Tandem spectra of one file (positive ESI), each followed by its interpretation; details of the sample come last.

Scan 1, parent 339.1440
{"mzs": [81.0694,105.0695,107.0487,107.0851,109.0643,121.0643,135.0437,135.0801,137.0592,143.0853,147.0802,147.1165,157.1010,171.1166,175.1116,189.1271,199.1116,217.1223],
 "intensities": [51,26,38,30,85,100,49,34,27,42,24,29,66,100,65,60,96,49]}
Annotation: Ion C17H23O7+, likely [M+H]+ of C17H22O7; structure open. Estimated probability 0.85. Retention time: 633 s.
Peak assignments: 81.0694 C6H9+; 105.0695 C8H9+; 107.0487 C7H7O+; 107.0851 C8H11+; 109.0643 C7H9O+; 121.0643 C8H9O+; 135.0437 C8H7O2+; 135.0801 C9H11O+; 137.0592 C8H9O2+; 143.0853 C11H11+; 147.0802 C10H11O+; 147.1165 C11H15+; 157.1010 C12H13+; 171.1166 C13H15+; 175.1116 C12H15O+; 189.1271 C13H17O+; 199.1116 C14H15O+; 217.1223 C14H17O2+

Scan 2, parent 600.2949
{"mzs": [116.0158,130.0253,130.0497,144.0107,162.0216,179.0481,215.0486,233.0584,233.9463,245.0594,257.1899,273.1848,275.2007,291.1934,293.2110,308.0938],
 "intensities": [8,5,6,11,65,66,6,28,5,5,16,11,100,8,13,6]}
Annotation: Composition C28H46N3O9S+; not identified further. Class: Carboxylic acids and derivatives. Estimated probability 0.95. Retention time: 664 s.
Peak assignments: 116.0158 C4H6NOS+; 130.0497 C5H8NO3+; 144.0107 C5H6NO2S+; 162.0216 C5H8NO3S+; 245.0594 C17H9O2+; 257.1899 C18H25O+; 273.1848 C18H25O2+; 275.2007 C18H27O2+; 293.2110 C18H29O3+; 308.0938 C15H18NO4S+

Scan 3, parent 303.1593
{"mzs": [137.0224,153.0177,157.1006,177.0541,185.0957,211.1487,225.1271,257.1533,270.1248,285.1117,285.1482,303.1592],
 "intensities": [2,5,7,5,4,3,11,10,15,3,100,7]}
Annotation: Composition C18H23O4+; not identified further. Estimated probability 1.00. Retention time: 677 s.
Peak assignments: 153.0177 C7H5O4+; 157.1006 C12H13+; 177.0541 C10H9O3+; 185.0957 C13H13O+; 225.1271 C16H17O+; 257.1533 C17H21O2+; 270.1248 C17H18O3+•; 285.1482 C18H21O3+; 303.1592 precursor

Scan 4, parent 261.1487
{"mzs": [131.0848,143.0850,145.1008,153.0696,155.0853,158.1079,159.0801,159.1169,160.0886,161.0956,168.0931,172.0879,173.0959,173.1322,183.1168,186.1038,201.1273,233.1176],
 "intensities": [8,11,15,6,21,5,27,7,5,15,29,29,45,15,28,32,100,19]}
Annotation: Composition C16H21O3+; not identified further. Estimated probability 1.00. Retention time: 639 s.
Peak assignments: 131.0848 C10H11+; 143.0850 C11H11+; 145.1008 C11H13+; 155.0853 C12H11+; 159.0801 C11H11O+; 159.1169 C12H15+; 161.0956 C11H13O+; 168.0931 C13H12+•; 172.0879 C12H12O+•; 173.0959 C12H13O+; 173.1322 C13H17+; 183.1168 C14H15+; 186.1038 C13H14O+•; 201.1273 C14H17O+

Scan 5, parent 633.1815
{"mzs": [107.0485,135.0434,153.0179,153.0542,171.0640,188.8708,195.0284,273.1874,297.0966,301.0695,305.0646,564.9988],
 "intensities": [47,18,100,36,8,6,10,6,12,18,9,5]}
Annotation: Ion C30H33O15+, likely [M+H]+ of C30H32O15; structure open. Estimated probability 0.91. Retention time: 635 s.
Peak assignments: 107.0485 C7H7O+; 135.0434 C8H7O2+; 153.0179 C7H5O4+; 153.0542 C8H9O3+; 171.0640 C8H11O4+; 195.0284 C9H7O5+; 297.0966 C14H17O7+; 301.0695 C16H13O6+; 305.0646 C15H13O7+

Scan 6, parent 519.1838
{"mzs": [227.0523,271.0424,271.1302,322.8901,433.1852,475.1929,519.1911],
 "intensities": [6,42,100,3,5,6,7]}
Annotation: Ion C24H32NaO11+, likely [M+Na]+ of C24H32O11; structure open. Estimated probability 0.99. Retention time: 663 s.
Peak assignments: 227.0523 C8H12NaO6+; 271.0424 C9H12NaO8+; 271.1302 C15H20NaO3+; 433.1852 C23H29O8+; 475.1929 C23H32NaO9+

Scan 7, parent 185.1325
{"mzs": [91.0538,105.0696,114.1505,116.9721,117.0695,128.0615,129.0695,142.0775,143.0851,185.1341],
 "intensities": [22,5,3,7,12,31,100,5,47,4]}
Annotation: Composition C14H17+; not identified further. Estimated probability 1.00. Retention time: 662 s.
Peak assignments: 91.0538 C7H7+; 105.0696 C8H9+; 117.0695 C9H9+; 128.0615 C10H8+•; 129.0695 C10H9+; 143.0851 C11H11+; 185.1341 precursor

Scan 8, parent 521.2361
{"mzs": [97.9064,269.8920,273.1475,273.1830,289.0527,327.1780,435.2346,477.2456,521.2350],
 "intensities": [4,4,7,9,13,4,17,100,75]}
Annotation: Ion C25H38NaO10+, likely [M+Na]+ of C25H38O10; structure open. Estimated probability 0.97. Retention time: 676 s.
Peak assignments: 273.1475 C17H21O3+; 289.0527 C9H14NaO9+; 435.2346 C22H36NaO7+; 477.2456 C24H38NaO8+; 521.2350 precursor

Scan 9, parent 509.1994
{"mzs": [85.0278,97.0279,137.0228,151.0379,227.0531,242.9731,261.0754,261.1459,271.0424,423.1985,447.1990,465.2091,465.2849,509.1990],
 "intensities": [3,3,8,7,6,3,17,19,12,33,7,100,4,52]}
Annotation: Ion C23H34NaO11+, likely [M+Na]+ of C23H34O11; structure open. Estimated probability 0.96. Retention time: 675 s.
Peak assignments: 137.0228 C7H5O3+; 151.0379 C8H7O3+; 261.0754 C14H13O5+; 261.1459 C14H22NaO3+; 271.0424 C9H12NaO8+; 423.1985 C20H32NaO8+; 465.2091 C22H34NaO9+; 509.1990 precursor

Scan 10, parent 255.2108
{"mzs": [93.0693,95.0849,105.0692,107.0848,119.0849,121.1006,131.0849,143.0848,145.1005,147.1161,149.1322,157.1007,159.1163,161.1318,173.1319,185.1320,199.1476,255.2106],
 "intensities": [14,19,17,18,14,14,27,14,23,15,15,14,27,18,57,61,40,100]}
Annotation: Composition C19H27+; not identified further. Estimated probability 1.00. Retention time: 649 s.
Peak assignments: 93.0693 C7H9+; 95.0849 C7H11+; 105.0692 C8H9+; 107.0848 C8H11+; 119.0849 C9H11+; 121.1006 C9H13+; 131.0849 C10H11+; 143.0848 C11H11+; 145.1005 C11H13+; 147.1161 C11H15+; 149.1322 C11H17+; 157.1007 C12H13+; 159.1163 C12H15+; 161.1318 C12H17+; 173.1319 C13H17+; 185.1320 C14H17+; 199.1476 C15H19+; 255.2106 precursor

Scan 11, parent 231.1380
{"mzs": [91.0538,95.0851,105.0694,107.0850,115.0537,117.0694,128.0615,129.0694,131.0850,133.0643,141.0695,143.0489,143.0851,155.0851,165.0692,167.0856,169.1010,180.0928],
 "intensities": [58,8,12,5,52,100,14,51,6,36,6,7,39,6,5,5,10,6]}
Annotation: Composition C15H19O2+; not identified further. Estimated probability 1.00. Retention time: 663 s.
Peak assignments: 91.0538 C7H7+; 95.0851 C7H11+; 105.0694 C8H9+; 107.0850 C8H11+; 115.0537 C9H7+; 117.0694 C9H9+; 128.0615 C10H8+•; 129.0694 C10H9+; 131.0850 C10H11+; 133.0643 C9H9O+; 141.0695 C11H9+; 143.0489 C10H7O+; 143.0851 C11H11+; 155.0851 C12H11+; 165.0692 C13H9+; 167.0856 C13H11+; 169.1010 C13H13+

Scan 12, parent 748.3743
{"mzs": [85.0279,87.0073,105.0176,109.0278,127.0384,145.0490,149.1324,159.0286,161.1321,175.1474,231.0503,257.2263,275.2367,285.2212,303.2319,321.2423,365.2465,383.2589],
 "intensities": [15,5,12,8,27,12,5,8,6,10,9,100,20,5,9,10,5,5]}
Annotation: Ion C35H58NO16+, likely [M+NH4]+ of C35H54O16; structure open. Estimated probability 0.97. Retention time: 643 s.
Peak assignments: 85.0279 C4H5O2+; 87.0073 C3H3O3+; 105.0176 C3H5O4+; 109.0278 C6H5O2+; 127.0384 C6H7O3+; 145.0490 C6H9O4+; 149.1324 C11H17+; 159.0286 C6H7O5+; 161.1321 C12H17+; 175.1474 C13H19+; 257.2263 C19H29+; 275.2367 C19H31O+; 285.2212 C20H29O+; 303.2319 C20H31O2+; 321.2423 C20H33O3+; 365.2465 C25H33O2+

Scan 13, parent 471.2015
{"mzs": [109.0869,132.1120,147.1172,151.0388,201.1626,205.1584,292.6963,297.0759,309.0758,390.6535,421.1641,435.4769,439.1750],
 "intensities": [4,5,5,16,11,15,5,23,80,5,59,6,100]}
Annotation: Ion C26H31O8+, likely [M+H]+ of C26H30O8; structure open. Estimated probability 0.92. Retention time: 647 s.
Peak assignments: 147.1172 C11H15+; 151.0388 C8H7O3+; 201.1626 C15H21+; 205.1584 C14H21O+; 421.1641 C25H25O6+; 439.1750 C25H27O7+
Possible structures for C26H30O8 [M+H]+ (probability): Physodic acid, CCCCCC(=O)Cc1cc(O)cc2c1C(=O)Oc1cc(O)c(C(=O)O)c(CCCCC)c1O2, p=0.06; CCCCCc1c2c(cc(O)c1C(=O)OC)OC(=O)c1c(cc(OC)cc1C(=O)CCCC)O2, p=0.04; none of these, p=0.90

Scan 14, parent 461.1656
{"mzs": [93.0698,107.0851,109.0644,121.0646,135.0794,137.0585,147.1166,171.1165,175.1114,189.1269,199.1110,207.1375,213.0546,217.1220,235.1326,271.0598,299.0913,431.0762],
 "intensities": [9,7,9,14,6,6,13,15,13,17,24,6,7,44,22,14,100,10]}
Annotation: Ion C20H29O12+, likely [M+H]+ of C20H28O12; structure open. Another ion of the same compound would help confirm this. Estimated probability 0.91. Retention time: 634 s.
Peak assignments: 93.0698 C7H9+; 107.0851 C8H11+; 109.0644 C7H9O+; 121.0646 C8H9O+; 135.0794 C9H11O+; 137.0585 C8H9O2+; 147.1166 C11H15+; 171.1165 C13H15+; 175.1114 C12H15O+; 189.1269 C13H17O+; 199.1110 C14H15O+; 207.1375 C13H19O2+; 213.0546 C13H9O3+; 217.1220 C14H17O2+; 235.1326 C14H19O3+; 299.0913 C17H15O5+

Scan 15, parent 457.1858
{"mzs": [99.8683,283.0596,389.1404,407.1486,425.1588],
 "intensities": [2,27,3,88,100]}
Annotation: Composition C25H29O8+; not identified further. Estimated probability 0.97. Retention time: 680 s.
Peak assignments: 283.0596 C16H11O5+; 407.1486 C24H23O6+; 425.1588 C24H25O7+

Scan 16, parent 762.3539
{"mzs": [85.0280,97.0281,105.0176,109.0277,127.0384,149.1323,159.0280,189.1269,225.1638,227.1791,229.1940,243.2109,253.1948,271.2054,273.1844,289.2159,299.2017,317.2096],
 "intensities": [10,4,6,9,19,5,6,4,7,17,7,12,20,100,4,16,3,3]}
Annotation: Ion C35H56NO17+, likely [M+NH4]+ of C35H52O17; structure open. Class: Prenol lipids. Estimated probability 0.95. Retention time: 680 s.
Peak assignments: 85.0280 C4H5O2+; 97.0281 C5H5O2+; 105.0176 C3H5O4+; 109.0277 C6H5O2+; 127.0384 C6H7O3+; 149.1323 C11H17+; 159.0280 C6H7O5+; 225.1638 C17H21+; 227.1791 C17H23+; 229.1940 C17H25+; 243.2109 C18H27+; 253.1948 C19H25+; 271.2054 C19H27O+; 273.1844 C18H25O2+; 289.2159 C19H29O2+

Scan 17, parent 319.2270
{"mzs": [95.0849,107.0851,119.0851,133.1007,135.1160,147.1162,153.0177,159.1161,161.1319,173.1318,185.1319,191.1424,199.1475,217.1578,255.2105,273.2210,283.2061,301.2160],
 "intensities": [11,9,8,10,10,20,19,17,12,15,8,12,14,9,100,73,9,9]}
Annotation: Composition C20H31O3+; not identified further. Estimated probability 1.00. Retention time: 650 s.
Peak assignments: 95.0849 C7H11+; 107.0851 C8H11+; 119.0851 C9H11+; 133.1007 C10H13+; 135.1160 C10H15+; 147.1162 C11H15+; 159.1161 C12H15+; 161.1319 C12H17+; 173.1318 C13H17+; 185.1319 C14H17+; 191.1424 C13H19O+; 199.1475 C15H19+; 217.1578 C15H21O+; 255.2105 C19H27+; 273.2210 C19H29O+; 301.2160 C20H29O2+

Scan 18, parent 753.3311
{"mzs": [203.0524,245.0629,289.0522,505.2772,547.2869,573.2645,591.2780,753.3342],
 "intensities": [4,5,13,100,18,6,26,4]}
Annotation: Ion C35H54NaO16+, likely [M+Na]+ of C35H54O16; structure open. Estimated probability 0.93. Retention time: 682 s.
Peak assignments: 203.0524 C6H12NaO6+; 245.0629 C8H14NaO7+; 289.0522 C9H14NaO9+; 505.2772 C28H41O8+; 573.2645 C29H42NaO10+; 591.2780 C31H43O11+; 753.3342 precursor

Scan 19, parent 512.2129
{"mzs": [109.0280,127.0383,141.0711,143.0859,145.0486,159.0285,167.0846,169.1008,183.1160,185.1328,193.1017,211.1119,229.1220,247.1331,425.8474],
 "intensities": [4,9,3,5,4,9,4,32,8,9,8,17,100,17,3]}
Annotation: Ion C24H34NO11+, likely [M+NH4]+ of C24H30O11; structure open. Estimated probability 0.98. Retention time: 678 s.
Peak assignments: 127.0383 C6H7O3+; 143.0859 C11H11+; 145.0486 C6H9O4+; 159.0285 C6H7O5+; 167.0846 C13H11+; 169.1008 C13H13+; 183.1160 C14H15+; 185.1328 C14H17+; 211.1119 C15H15O+; 229.1220 C15H17O2+; 247.1331 C15H19O3+

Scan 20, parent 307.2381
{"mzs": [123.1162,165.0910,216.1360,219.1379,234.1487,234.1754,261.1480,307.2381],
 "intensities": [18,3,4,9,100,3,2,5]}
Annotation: Composition C18H31N2O2+; not identified further. Estimated probability 0.99. Retention time: 672 s.
Peak assignments: 123.1162 C9H15+; 219.1379 C14H19O2+; 234.1487 C14H20NO2+; 307.2381 precursor
Possible structures for C18H30N2O2 [M+H]+ (probability): CC1CCC2C(=O)N(C3CC(C)(C)NC(C)(C)C3)C(=O)C2C1, p=0.23; CC1CCCc2c1c(O)n(C1CC(C)(C)NC(C)(C)C1)c2O, p=0.06; none of these, p=0.71

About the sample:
Organism or sample type: Sorghum bicolor
Mass spectrometer: Orbitrap Fusion
Strain: accession PI29
Material: root
Method: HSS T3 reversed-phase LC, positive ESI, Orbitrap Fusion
Project: Sorghum Root Metabolomics
MassIVE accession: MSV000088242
